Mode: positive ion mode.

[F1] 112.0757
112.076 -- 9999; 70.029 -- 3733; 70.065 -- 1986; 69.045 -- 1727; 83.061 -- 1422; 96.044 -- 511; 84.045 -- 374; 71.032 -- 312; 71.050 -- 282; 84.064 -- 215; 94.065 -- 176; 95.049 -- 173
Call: Likely formula C6H9NO ([M+H]+, ion C6H10NO+). Eluted at 5.8 min.
Candidates for C6H9NO [M+H]+, with the chance of each: N-Vinyl-2-pyrrolidone, C=CN1CCCC1=O (0.04) | 2-methyl-3,5-dihydro-2H-pyridin-4-one, CC1CC(=O)CC=N1 (0.04) | Cc1nc(C)c(C)o1 (0.04) | 4-[(E)-prop-1-enyl]azetidin-2-one, CC=CC1CC(=O)N1 (0.03) | none of these (0.85)
Fragment ions: 70.029: C3H4NO+ (C3H6 lost) | 70.065: C4H8N+ (C2H2O lost) | 71.050: C4H7O+ (C2H3N lost) | 84.045: C4H6NO+ (C2H4 lost) | 94.065: C6H8N+ (H2O lost) | 95.049: C6H7O+ (NH3 lost) | 96.044: C5H6NO+ (CH4 lost) | 112.076: precursor

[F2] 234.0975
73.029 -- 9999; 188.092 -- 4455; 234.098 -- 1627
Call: The ion is C9H16NO6+. Likely class: Carboxylic acids and derivatives. Eluted at 5.8 min.
Candidates for C9H15NO6 [M+H]+, with the chance of each: 2-[bis(2-formyloxyethyl)amino]ethyl formate, O=COCCN(CCOC=O)CCOC=O (0.25) | 3-[bis(2-formyloxyethyl)amino]propanoic acid, O=COCCN(CCOC=O)CCC(=O)O (0.05) | 3-[bis(2-carboxyethyl)amino]propanoic acid, O=C(O)CCN(CCC(=O)O)CCC(=O)O (0.04) | none of these (0.66)
Fragment ions: 73.029: C3H5O2+ (C6H11NO4 lost) | 188.092: C8H14NO4+ (CH2O2 lost) | 234.098: precursor

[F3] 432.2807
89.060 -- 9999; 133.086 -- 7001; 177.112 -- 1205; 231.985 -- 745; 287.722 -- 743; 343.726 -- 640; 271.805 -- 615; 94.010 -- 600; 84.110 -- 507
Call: Nonaethylene glycol, OCCOCCOCCOCCOCCOCCOCCOCCOCCO or a close isomer (C18H38O10, [M+NH4]+). Likely class: Organooxygen compounds. Eluted at 9.9 min.
Candidates for C18H38O10 [M+NH4]+, with the chance of each: Nonaethylene glycol, OCCOCCOCCOCCOCCOCCOCCOCCOCCO (0.42) | none of these (0.58)
Fragment ions: 89.060: C4H9O2+ | 133.086: C6H13O3+ | 177.112: C8H17O4+

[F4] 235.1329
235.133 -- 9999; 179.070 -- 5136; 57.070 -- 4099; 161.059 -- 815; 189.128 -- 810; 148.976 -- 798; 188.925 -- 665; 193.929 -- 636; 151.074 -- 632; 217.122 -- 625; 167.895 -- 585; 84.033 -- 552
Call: Likely formula C14H18O3 ([M+H]+, ion C14H19O3+). Eluted at 10.4 min.
Candidates for C14H18O3 [M+H]+, with the chance of each: 7-tert-butyl-5,8-dihydroxy-3,4-dihydro-2H-naphthalen-1-one, CC(C)(C)c1cc(O)c2c(c1O)C(=O)CCC2 (0.05) | 1-(3-acetyl-5-tert-butyl-2-hydroxyphenyl)ethanone, CC(=O)c1cc(C(C)(C)C)cc(C(C)=O)c1O (0.04) | CC(C)(C)c1cc(C(=O)O)c(O)c2c1CCC2 (0.04) | none of these (0.87)
Fragment ions: 57.070: C4H9+ (C10H10O3 lost) | 151.074: C9H11O2+ (C5H8O lost) | 161.059: C10H9O2+ (C4H10O lost) | 179.070: C10H11O3+ (C4H8 lost) | 189.128: C13H17O+ (CH2O2 lost) | 217.122: C14H17O2+ (H2O lost) | 235.133: precursor

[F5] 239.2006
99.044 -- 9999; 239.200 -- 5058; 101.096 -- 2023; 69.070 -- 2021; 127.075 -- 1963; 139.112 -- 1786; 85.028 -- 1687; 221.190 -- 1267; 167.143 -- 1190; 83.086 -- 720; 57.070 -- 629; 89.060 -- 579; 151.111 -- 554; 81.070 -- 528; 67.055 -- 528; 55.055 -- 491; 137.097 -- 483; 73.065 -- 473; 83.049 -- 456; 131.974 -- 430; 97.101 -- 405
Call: The ion is C15H27O2+. Eluted at 10.6 min.
Fragment ions: 55.055: C4H7+ (C11H20O2 lost) | 57.070: C4H9+ (C11H18O2 lost) | 67.055: C5H7+ (C10H20O2 lost) | 69.070: C5H9+ (C10H18O2 lost) | 73.065: C4H9O+ (C11H18O lost) | 81.070: C6H9+ (C9H18O2 lost) | 83.049: C5H7O+ (C10H20O lost) | 83.086: C6H11+ (C9H16O2 lost) | 85.028: C4H5O2+ (C11H22 lost) | 97.101: C7H13+ (C8H14O2 lost) | 99.044: C5H7O2+ (C10H20 lost) | 101.096: C6H13O+ (C9H14O lost) | 127.075: C7H11O2+ (C8H16 lost) | 137.097: C9H13O+ (C6H14O lost) | 139.112: C9H15O+ (C6H12O lost) | 151.111: C10H15O+ (C5H12O lost) | 167.143: C11H19O+ (C4H8O lost) | 221.190: C15H25O+ (H2O lost) | 239.200: precursor

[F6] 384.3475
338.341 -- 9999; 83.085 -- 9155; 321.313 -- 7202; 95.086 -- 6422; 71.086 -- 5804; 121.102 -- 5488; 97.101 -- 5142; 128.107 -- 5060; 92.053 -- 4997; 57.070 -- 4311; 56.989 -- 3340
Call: Likely formula C23H45NO3 ([M+H]+, ion C23H46NO3+). Eluted at 10.8 min.
Candidates for C23H45NO3 [M+H]+, with the chance of each: 23-amino-23-oxotricosanoic acid, NC(=O)CCCCCCCCCCCCCCCCCCCCCC(=O)O (0.06) | Ala-C20:0, CCCCCCCCCCCCCCCCCCCC(=O)NC(C)C(=O)O (in silico) (0.04) | none of these (0.90)
Fragment ions: 57.070: C4H9+ | 71.086: C5H11+ | 83.085: C6H11+ | 95.086: C7H11+ | 97.101: C7H13+ | 121.102: C9H13+ | 128.107: C7H14NO+ | 338.341: C22H44NO+ (CH2O2 lost)

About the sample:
Mass spectrometer: Q Exactive
Method: C18 positive mode Q Exactive
Run type: blank
Study: ONR Primary - Human-Plasma
